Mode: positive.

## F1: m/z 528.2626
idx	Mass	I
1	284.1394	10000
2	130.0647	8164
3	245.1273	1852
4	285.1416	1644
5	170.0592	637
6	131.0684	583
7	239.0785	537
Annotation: Composition C30H34N5O4+; not identified further. Likely class: Carboxylic acids and derivatives. It comes off at 257 s.
Peaks: 130.0647 C9H8N+; 170.0592 C11H8NO+; 245.1273 C14H17N2O2+; 284.1394 C16H18N3O2+

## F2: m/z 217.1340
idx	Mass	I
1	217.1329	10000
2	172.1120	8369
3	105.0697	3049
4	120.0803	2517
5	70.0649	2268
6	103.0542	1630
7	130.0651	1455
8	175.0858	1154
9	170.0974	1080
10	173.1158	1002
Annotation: Composition C13H17N2O+; not identified further. May be an in-source fragment. It comes off at 277 s.
Peaks: 70.0649 C4H8N+; 103.0542 C8H7+; 105.0697 C8H9+; 120.0803 C8H10N+ (loss of C5H7NO); 130.0651 C9H8N+ (loss of C4H9NO); 172.1120 C12H14N+ (loss of CH3NO); 175.0858 C10H11N2O+ (loss of C3H6); 217.1329 precursor

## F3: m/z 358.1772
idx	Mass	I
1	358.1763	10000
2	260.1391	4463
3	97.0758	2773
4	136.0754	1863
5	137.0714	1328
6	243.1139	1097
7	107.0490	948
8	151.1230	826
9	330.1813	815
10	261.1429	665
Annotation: Ion C19H24N3O4+, likely [M+H]+ of C19H23N3O4; structure open. It comes off at 307 s.
Peaks: 97.0758 C5H9N2+; 107.0490 C7H7O+; 136.0754 C8H10NO+; 137.0714 C7H9N2O+; 151.1230 C9H15N2+; 260.1391 C14H18N3O2+ (loss of C5H6O2); 330.1813 C18H24N3O3+ (loss of CO); 358.1763 precursor

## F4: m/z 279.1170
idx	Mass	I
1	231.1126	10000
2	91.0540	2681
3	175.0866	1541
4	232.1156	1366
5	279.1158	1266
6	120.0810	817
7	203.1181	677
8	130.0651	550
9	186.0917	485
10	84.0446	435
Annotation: Ion C14H19N2O2S+, likely [M+H]+ of C14H18N2O2S; structure open. It comes off at 315 s.
Peaks: 84.0446 C4H6NO+; 91.0540 C7H7+; 120.0810 C8H10N+; 130.0651 C9H8N+; 175.0866 C10H11N2O+; 186.0917 C12H12NO+ (loss of C2H7NOS); 203.1181 C12H15N2O+ (loss of C2H4OS); 231.1126 C13H15N2O2+ (loss of CH4S); 279.1158 precursor
Ranked candidates for C14H18N2O2S [M+H]+: 21% 3-benzyl-6-(2-methylsulfanylethyl)piperazine-2,5-dione, CSCCC1NC(=O)C(Cc2ccccc2)NC1=O (in silico); 79% other

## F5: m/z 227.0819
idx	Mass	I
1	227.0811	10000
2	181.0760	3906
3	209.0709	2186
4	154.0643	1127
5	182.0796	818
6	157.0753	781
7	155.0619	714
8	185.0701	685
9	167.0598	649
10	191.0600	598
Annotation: Ion C13H11N2O2+, likely [M+H]+ of C13H10N2O2; structure open. It comes off at 378 s.
Peaks: 154.0643 C11H8N+ (loss of C2H3NO2); 157.0753 C10H9N2+ (loss of C3H2O2); 167.0598 C11H7N2+ (loss of C2H4O2); 181.0760 C12H9N2+ (loss of CH2O2); 185.0701 C11H9N2O+ (loss of C2H2O); 191.0600 C13H7N2+ (loss of 2 H2O); 209.0709 C13H9N2O+ (loss of H2O); 227.0811 precursor
Ranked candidates for C13H10N2O2 [M+H]+: 46% Sphecoline G, CC(=O)c1nc(O)cc2c1[nH]c1ccccc12; 7% 4-methyl-1,10-dihydro-1,10-phenanthroline-2,9-dione, Cc1cc(=O)[nH]c2c1ccc1ccc(=O)[nH]c12; 3% C=C(O)c1c[nH]c2c(=O)[nH]c3ccccc3c12; 3% CC(=O)c1cc(=O)[nH]c2[nH]c3ccccc3c12 (in silico); 41% other

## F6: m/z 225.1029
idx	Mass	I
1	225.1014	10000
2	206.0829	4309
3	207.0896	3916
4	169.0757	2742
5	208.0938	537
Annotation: Composition C14H13N2O+; not identified further. It comes off at 532 s.
Peaks: 169.0757 C11H9N2+ (loss of C3H4O); 206.0829 C14H10N2+•; 225.1014 precursor

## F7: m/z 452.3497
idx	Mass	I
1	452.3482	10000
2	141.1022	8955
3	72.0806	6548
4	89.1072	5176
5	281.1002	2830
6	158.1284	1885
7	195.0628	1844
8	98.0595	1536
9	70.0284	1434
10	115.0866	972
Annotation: Ion C25H46N3O4+; neutral C25H45N3O4, RDBE 5; structure open. It comes off at 584 s.
Peaks: 70.0284 C3H4NO+; 72.0806 C4H10N+; 89.1072 C4H13N2+; 98.0595 C5H8NO+; 115.0866 C5H11N2O+; 141.1022 C7H13N2O+; 158.1284 C7H16N3O+; 195.0628 C8H9N3O3+•; 452.3482 precursor

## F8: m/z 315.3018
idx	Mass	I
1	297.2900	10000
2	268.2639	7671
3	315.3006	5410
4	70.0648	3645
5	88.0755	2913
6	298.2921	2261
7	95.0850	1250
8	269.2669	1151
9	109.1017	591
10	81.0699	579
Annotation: Ion C18H39N2O2+, likely [M+H]+ of C18H38N2O2; structure open. It comes off at 603 s.
Peaks: 70.0648 C4H8N+; 81.0699 C6H9+; 88.0755 C4H10NO+; 95.0850 C7H11+; 109.1017 C8H13+; 268.2639 C17H34NO+ (loss of CH5NO); 297.2900 C18H37N2O+ (loss of H2O); 315.3006 precursor

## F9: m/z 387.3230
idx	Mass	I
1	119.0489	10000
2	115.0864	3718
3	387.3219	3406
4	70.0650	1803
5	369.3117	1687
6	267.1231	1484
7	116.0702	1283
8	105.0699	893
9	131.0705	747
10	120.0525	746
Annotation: Ion C21H43N2O4+, likely [M+H]+ of C21H42N2O4; structure open. Likely class: Carboxylic acids and derivatives. It comes off at 613 s.
Peaks: 70.0650 C4H8N+; 105.0699 C8H9+; 115.0864 C5H11N2O+; 116.0702 C5H10NO2+; 119.0489 C8H7O+; 131.0705 C6H11O3+; 369.3117 C21H41N2O3+ (loss of H2O); 387.3219 precursor

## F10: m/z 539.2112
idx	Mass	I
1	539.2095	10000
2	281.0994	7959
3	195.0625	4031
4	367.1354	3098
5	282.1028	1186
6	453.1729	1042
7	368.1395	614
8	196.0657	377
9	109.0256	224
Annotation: Composition C24H36NaO12+; not identified further. It comes off at 623 s.
Peaks: 195.0625 C8H12NaO4+; 281.0994 C12H18NaO6+; 367.1354 C16H24NaO8+; 453.1729 C20H30NaO10+ (loss of C4H6O2); 539.2095 precursor

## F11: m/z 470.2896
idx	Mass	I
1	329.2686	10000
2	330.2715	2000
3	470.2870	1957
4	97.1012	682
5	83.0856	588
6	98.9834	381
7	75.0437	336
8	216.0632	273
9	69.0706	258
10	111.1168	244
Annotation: Composition C21H45NO8P+; not identified further. Likely class: Glycerophospholipids. It comes off at 629 s.
Peaks: 83.0856 C6H11+; 97.1012 C7H13+; 329.2686 C19H37O4+; 470.2870 precursor

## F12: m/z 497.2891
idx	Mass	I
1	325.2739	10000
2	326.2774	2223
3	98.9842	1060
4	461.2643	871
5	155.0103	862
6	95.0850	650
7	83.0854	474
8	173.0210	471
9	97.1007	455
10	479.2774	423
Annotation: Ion C23H46O9P+, likely [M+H]+ of C23H45O9P; structure open. Likely class: Glycerophospholipids. It comes off at 685 s.
Peaks: 83.0854 C6H11+; 95.0850 C7H11+; 97.1007 C7H13+; 98.9842 H4O4P+; 155.0103 C3H8O5P+; 173.0210 C3H10O6P+; 325.2739 C20H37O3+; 461.2643 C23H42O7P+ (loss of 2 H2O); 479.2774 C23H44O8P+ (loss of H2O)

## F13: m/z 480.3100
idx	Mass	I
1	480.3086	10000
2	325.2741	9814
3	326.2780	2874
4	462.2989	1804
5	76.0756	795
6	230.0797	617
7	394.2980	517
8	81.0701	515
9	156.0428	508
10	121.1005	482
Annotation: Ion C23H47NO7P+, likely [M+H]+ of C23H46NO7P; structure open. Likely class: Glycerophospholipids. It comes off at 692 s.
Peaks: 76.0756 C3H10NO+; 81.0701 C6H9+; 121.1005 C9H13+; 156.0428 C3H11NO4P+; 325.2741 C20H37O3+; 462.2989 C23H45NO6P+ (loss of H2O); 480.3086 precursor
Ranked candidates for C23H46NO7P [M+H]+: 15% CCCCCCCC=CCCCCCCCC(=O)OCC(O)COP(=O)(O)OCCNC (in silico); 4% CCCCCCC1CC1CCCCCCCC(=O)OCC(O)COP(=O)(O)OCCNC (in silico); 81% other

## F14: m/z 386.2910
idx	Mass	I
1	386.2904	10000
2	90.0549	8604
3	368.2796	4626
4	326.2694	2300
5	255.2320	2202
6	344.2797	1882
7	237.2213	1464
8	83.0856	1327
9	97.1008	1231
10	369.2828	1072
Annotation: Ion C21H40NO5+, likely [M+H]+ of C21H39NO5; structure open. It comes off at 710 s.
Peaks: 83.0856 C6H11+; 90.0549 C3H8NO2+; 97.1008 C7H13+; 237.2213 C16H29O+; 255.2320 C16H31O2+; 326.2694 C19H36NO3+ (loss of C2H4O2); 344.2797 C19H38NO4+ (loss of C2H2O); 368.2796 C21H38NO4+ (loss of H2O); 386.2904 precursor

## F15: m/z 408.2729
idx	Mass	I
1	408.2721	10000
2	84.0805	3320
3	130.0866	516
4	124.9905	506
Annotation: Ion C21H39NNaO5+, likely [M+Na]+ of C21H39NO5; structure open. This ion alone may not settle the call. It comes off at 712 s.
Peaks: 84.0805 C5H10N+; 130.0866 C6H12NO2+; 408.2721 precursor

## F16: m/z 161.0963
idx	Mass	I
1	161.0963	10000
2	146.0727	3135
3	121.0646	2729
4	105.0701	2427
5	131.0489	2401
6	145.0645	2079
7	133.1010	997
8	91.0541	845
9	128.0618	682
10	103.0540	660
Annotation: Composition C11H13O+; not identified further. It comes off at 723 s.
Peaks: 91.0541 C7H7+ (loss of C4H6O); 103.0540 C8H7+ (loss of C3H6O); 105.0701 C8H9+ (loss of C3H4O); 121.0646 C8H9O+ (loss of C3H4); 128.0618 C10H8+•; 131.0489 C9H7O+ (loss of C2H6); 133.1010 C10H13+ (loss of CO); 145.0645 C10H9O+ (loss of CH4); 146.0727 C10H10O+•; 161.0963 precursor

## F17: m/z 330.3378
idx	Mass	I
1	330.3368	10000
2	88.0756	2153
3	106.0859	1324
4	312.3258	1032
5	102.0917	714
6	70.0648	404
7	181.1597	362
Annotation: Composition C20H44NO2+; not identified further. Likely class: Fatty Acyls. It comes off at 725 s.
Peaks: 312.3258 C20H42NO+ (loss of H2O); 330.3368 precursor

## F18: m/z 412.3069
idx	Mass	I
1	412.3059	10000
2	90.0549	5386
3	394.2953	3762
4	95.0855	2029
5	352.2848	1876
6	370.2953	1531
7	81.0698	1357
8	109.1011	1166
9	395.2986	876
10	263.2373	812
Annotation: Composition C23H42NO5+; not identified further. Likely class: Carboxylic acids and derivatives. It comes off at 739 s.
Peaks: 81.0698 C6H9+; 90.0549 C3H8NO2+; 95.0855 C7H11+; 109.1011 C8H13+; 263.2373 C18H31O+; 352.2848 C21H38NO3+ (loss of C2H4O2); 370.2953 C21H40NO4+ (loss of C2H2O); 394.2953 C23H40NO4+ (loss of H2O); 412.3059 precursor

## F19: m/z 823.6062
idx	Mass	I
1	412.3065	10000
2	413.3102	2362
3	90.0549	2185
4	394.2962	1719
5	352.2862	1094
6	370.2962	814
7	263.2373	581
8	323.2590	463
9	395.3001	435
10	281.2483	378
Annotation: Composition C46H83N2O10+; not identified further. It comes off at 740 s.
Peaks: 90.0549 C3H8NO2+; 263.2373 C18H31O+; 352.2862 C24H36N2+•; 394.2962 C26H38N2O+•; 412.3065 C23H42NO5+

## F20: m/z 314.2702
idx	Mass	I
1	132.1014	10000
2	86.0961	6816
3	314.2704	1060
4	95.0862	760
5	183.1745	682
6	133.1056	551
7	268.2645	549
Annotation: Ion C18H36NO3+, likely [M+H]+ of C18H35NO3; structure open. It comes off at 762 s.
Peaks: 86.0961 C5H12N+; 95.0862 C7H11+; 132.1014 C6H14NO2+; 183.1745 C12H23O+; 314.2704 precursor
Ranked candidates for C18H35NO3 [M+H]+: 30% 2-(dodecanoylamino)-4-methylpentanoic acid, CCCCCCCCCCCC(=O)NC(CC(C)C)C(=O)O; 70% other

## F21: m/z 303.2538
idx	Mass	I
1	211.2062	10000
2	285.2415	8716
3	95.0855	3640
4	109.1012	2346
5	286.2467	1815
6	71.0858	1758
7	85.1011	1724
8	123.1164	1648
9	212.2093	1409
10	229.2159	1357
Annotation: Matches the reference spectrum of MG 14:0: C17H34O4, ion [M+H]+. Belongs to monoacylglycerol. It comes off at 781 s.
Peaks: 85.1011 C6H13+; 95.0855 C7H11+; 109.1012 C8H13+; 123.1164 C9H15+; 211.2062 C14H27O+ (loss of C3H8O3); 229.2159 C14H29O2+ (loss of C3H6O2); 285.2415 C17H33O3+ (loss of H2O)

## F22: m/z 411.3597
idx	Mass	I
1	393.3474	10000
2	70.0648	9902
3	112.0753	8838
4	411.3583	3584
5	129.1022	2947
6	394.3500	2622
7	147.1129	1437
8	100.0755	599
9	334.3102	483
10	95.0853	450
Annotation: Ion C24H47N2O3+, likely [M+H]+ of C24H46N2O3; structure open. It comes off at 786 s.
Peaks: 70.0648 C4H8N+; 95.0853 C7H11+; 100.0755 C5H10NO+; 112.0753 C6H10NO+; 129.1022 C6H13N2O+; 147.1129 C6H15N2O2+; 334.3102 C22H40NO+ (loss of C2H7NO2); 393.3474 C24H45N2O2+ (loss of H2O); 411.3583 precursor

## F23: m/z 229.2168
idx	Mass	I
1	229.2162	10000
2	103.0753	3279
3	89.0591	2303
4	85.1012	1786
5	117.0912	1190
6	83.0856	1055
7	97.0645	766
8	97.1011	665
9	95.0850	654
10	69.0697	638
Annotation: Ion C14H29O2+, likely [M+H]+ of C14H28O2; structure open. Likely class: Fatty Acyls. It comes off at 850 s.
Peaks: 69.0697 C5H9+; 83.0856 C6H11+; 85.1012 C6H13+; 95.0850 C7H11+; 97.0645 C6H9O+; 97.1011 C7H13+; 103.0753 C5H11O2+; 117.0912 C6H13O2+; 229.2162 precursor
Ranked candidates for C14H28O2 [M+H]+: 8% Ethyl dodecanoate, CCCCCCCCCCCC(=O)OCC; 7% Myristic acid, CCCCCCCCCCCCCC(=O)O; 85% other

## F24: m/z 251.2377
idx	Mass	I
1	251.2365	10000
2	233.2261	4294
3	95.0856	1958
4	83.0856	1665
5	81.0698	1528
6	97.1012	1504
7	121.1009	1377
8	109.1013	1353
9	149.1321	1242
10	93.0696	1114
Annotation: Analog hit: FA 14:1 | [M+H-H2O]+ | delta +42.0470 | +C3H6. That gives C17H31O+. Reads as C3H6 more (longer chain). It comes off at 928 s.
Peaks: 81.0698 C6H9+; 83.0856 C6H11+; 93.0696 C7H9+; 95.0856 C7H11+; 97.1012 C7H13+; 109.1013 C8H13+; 121.1009 C9H13+; 149.1321 C11H17+; 233.2261 C17H29+ (loss of H2O); 251.2365 precursor

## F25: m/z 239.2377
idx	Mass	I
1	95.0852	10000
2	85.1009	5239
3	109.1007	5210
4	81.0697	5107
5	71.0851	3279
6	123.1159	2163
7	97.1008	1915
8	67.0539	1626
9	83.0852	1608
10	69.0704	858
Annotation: Composition C16H31O+; not identified further. Likely class: Fatty Acyls. It comes off at 946 s.
Peaks: 67.0539 C5H7+; 69.0704 C5H9+; 71.0851 C5H11+; 81.0697 C6H9+; 83.0852 C6H11+; 85.1009 C6H13+; 95.0852 C7H11+; 97.1008 C7H13+; 109.1007 C8H13+; 123.1159 C9H15+

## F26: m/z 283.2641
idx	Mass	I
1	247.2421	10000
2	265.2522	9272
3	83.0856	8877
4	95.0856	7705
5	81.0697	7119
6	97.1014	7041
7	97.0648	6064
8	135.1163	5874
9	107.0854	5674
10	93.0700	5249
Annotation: Composition C18H35O2+; not identified further. It comes off at 964 s.
Peaks: 81.0697 C6H9+; 83.0856 C6H11+; 93.0700 C7H9+; 95.0856 C7H11+; 97.0648 C6H9O+; 97.1014 C7H13+; 107.0854 C8H11+; 135.1163 C10H15+; 247.2421 C18H31+ (loss of 2 H2O); 265.2522 C18H33O+ (loss of H2O)

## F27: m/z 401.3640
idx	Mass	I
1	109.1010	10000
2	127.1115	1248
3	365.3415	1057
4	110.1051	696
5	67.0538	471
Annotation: Ion C24H49O4+, likely [M+H]+ of C24H48O4; structure open. It comes off at 977 s.
Peaks: 67.0538 C5H7+; 109.1010 C8H13+; 127.1115 C8H15O+; 365.3415 C24H45O2+ (loss of 2 H2O)

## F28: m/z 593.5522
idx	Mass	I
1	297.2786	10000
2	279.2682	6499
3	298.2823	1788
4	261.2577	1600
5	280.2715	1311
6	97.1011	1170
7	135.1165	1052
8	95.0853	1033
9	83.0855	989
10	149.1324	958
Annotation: Composition C38H73O4+; not identified further. It comes off at 1017 s.
Peaks: 83.0855 C6H11+; 95.0853 C7H11+; 97.1011 C7H13+; 135.1165 C10H15+; 149.1324 C11H17+; 261.2577 C19H33+; 279.2682 C19H35O+; 297.2786 C19H37O2+

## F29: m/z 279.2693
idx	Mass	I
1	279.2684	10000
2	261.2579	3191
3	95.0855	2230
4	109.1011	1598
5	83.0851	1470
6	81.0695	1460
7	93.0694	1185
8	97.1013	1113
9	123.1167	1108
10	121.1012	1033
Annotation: Composition C19H35O+; not identified further. Co-elutes with F28, which gives this ion as a fragment: possibly formed in the source. It comes off at 1017 s.
Peaks: 81.0695 C6H9+; 83.0851 C6H11+; 93.0694 C7H9+; 95.0855 C7H11+; 97.1013 C7H13+; 109.1011 C8H13+; 121.1012 C9H13+; 123.1167 C9H15+; 261.2579 C19H33+ (loss of H2O); 279.2684 precursor

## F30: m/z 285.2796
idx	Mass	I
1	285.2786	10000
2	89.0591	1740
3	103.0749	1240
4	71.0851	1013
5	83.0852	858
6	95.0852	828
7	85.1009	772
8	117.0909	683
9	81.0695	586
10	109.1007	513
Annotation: Composition C18H37O2+; not identified further. It comes off at 1035 s.
Peaks: 71.0851 C5H11+; 81.0695 C6H9+; 83.0852 C6H11+; 85.1009 C6H13+; 95.0852 C7H11+; 103.0749 C5H11O2+; 109.1007 C8H13+; 117.0909 C6H13O2+; 285.2786 precursor

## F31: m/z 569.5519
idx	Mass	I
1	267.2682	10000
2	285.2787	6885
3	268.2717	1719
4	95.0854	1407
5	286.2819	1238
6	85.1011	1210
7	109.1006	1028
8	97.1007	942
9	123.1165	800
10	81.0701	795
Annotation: Composition C36H73O4+; not identified further. It comes off at 1037 s.
Peaks: 81.0701 C6H9+; 85.1011 C6H13+; 95.0854 C7H11+; 97.1007 C7H13+; 109.1006 C8H13+; 123.1165 C9H15+; 267.2682 C18H35O+; 285.2787 C18H37O2+

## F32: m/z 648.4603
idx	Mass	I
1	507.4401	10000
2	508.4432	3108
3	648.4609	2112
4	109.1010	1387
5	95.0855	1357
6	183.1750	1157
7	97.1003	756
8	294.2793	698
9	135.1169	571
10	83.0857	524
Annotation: Level 3: PE 29:1 | C34H66NO8P | [M+H]+. Sum composition; the individual chains are not resolved. It comes off at 1088 s.
Peaks: 83.0857 C6H11+; 95.0855 C7H11+; 97.1003 C7H13+; 109.1010 C8H13+; 135.1169 C10H15+; 183.1750 C12H23O+; 294.2793 C19H36NO+; 507.4401 C32H59O4+; 648.4609 precursor

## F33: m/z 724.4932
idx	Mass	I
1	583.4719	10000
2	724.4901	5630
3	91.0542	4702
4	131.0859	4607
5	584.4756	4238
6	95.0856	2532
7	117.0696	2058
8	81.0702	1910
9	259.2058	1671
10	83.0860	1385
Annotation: PE 35:5, C40H70NO8P, [M+H]+; phosphatidylethanolamine by its class-specific fragments. It comes off at 1130 s.
Peaks: 81.0702 C6H9+; 83.0860 C6H11+; 91.0542 C7H7+; 95.0856 C7H11+; 117.0696 C9H9+; 131.0859 C10H11+; 259.2058 C18H27O+; 583.4719 C38H63O4+; 724.4901 precursor

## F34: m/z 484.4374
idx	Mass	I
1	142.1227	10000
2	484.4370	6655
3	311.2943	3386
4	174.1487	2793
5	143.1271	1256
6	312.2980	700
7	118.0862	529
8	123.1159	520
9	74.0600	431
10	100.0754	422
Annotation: Tentative composition C29H58NO4+. It comes off at 1177 s.
Peaks: 74.0600 C3H8NO+; 100.0754 C5H10NO+; 118.0862 C5H12NO2+; 123.1159 C9H15+; 142.1227 C8H16NO+; 174.1487 C9H20NO2+; 311.2943 C20H39O2+; 484.4370 precursor

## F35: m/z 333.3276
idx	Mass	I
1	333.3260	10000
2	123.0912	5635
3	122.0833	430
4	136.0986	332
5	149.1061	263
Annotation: Composition C22H41N2+; not identified further. It comes off at 1188 s.
Peaks: 123.0912 C7H11N2+; 333.3260 precursor
Ranked candidates for C22H41N2 [M]+: 11% N,N-dimethyl-1-pentadecylpyridin-1-ium-4-amine, CCCCCCCCCCCCCCC[n+]1ccc(N(C)C)cc1; 89% other

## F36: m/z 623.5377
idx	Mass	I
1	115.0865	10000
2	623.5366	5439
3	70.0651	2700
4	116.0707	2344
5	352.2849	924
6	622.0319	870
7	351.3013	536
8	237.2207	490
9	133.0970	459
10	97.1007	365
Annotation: Composition C37H71N2O5+; not identified further. Likely class: Carboxylic acids and derivatives. It comes off at 1277 s.
Peaks: 70.0651 C4H8N+; 115.0865 C5H11N2O+; 116.0707 C5H10NO2+; 133.0970 C5H13N2O2+; 237.2207 C16H29O+; 351.3013 C21H39N2O2+; 352.2849 C21H38NO3+; 623.5366 precursor

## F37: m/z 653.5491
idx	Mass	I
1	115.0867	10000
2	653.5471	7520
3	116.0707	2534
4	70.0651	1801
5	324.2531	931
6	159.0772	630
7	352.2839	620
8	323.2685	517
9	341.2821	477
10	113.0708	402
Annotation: Ion C38H73N2O6+, likely [M+H]+ of C38H72N2O6; structure open. It comes off at 1278 s.
Peaks: 70.0651 C4H8N+; 113.0708 C5H9N2O+; 115.0867 C5H11N2O+; 116.0707 C5H10NO2+; 159.0772 C6H11N2O3+; 323.2685 C19H35N2O2+; 324.2531 C19H34NO3+; 352.2839 C21H38NO3+; 653.5471 precursor
Ranked candidates for C38H72N2O6 [M+H]+: 10% CCCCCCCCCCCC(CC(=O)NC(CCCN)C(=O)O)OC(=O)CC(O)CCCCCCCC1CC1CCCCCC (in silico); 5% CCCCCCCCCCCC(CC(=O)NC(CCCN)C(=O)O)OC(=O)C(O)CCCCCCCCC1CC1CCCCCC (in silico); 85% other

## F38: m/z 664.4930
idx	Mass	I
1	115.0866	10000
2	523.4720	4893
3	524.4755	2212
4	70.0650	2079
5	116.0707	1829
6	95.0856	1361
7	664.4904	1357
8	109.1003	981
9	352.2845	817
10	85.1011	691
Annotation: Lipid: PE 30:0 (C35H70NO8P, [M+H]+). Only the total of carbons and double bonds is known. It comes off at 1338 s.
Peaks: 70.0650 C4H8N+; 85.1011 C6H13+; 95.0856 C7H11+; 109.1003 C8H13+; 116.0707 C5H10NO2+; 352.2845 C21H38NO3+; 523.4720 C33H63O4+; 664.4904 precursor

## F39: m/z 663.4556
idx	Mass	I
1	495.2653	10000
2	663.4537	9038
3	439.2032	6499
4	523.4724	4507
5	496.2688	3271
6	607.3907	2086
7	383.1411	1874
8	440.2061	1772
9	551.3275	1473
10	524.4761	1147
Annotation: Composition C42H64O4P+; not identified further. It comes off at 1355 s.
Peaks: 383.1411 C22H24O4P+; 439.2032 C26H32O4P+; 495.2653 C30H40O4P+; 551.3275 C34H48O4P+; 607.3907 C38H56O4P+ (loss of C4H8); 663.4537 precursor

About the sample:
Sample origin: Burkholderia
Instrument: impact
Preparation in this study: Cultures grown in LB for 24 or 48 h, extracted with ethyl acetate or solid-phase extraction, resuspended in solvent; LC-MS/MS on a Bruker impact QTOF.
Extract: ethyl acetate
Genotype: hmgA variant
Strain: Burkholderia cenocepacia J2315
Medium: LB
Data set: Burkholderia trimethoprim LB
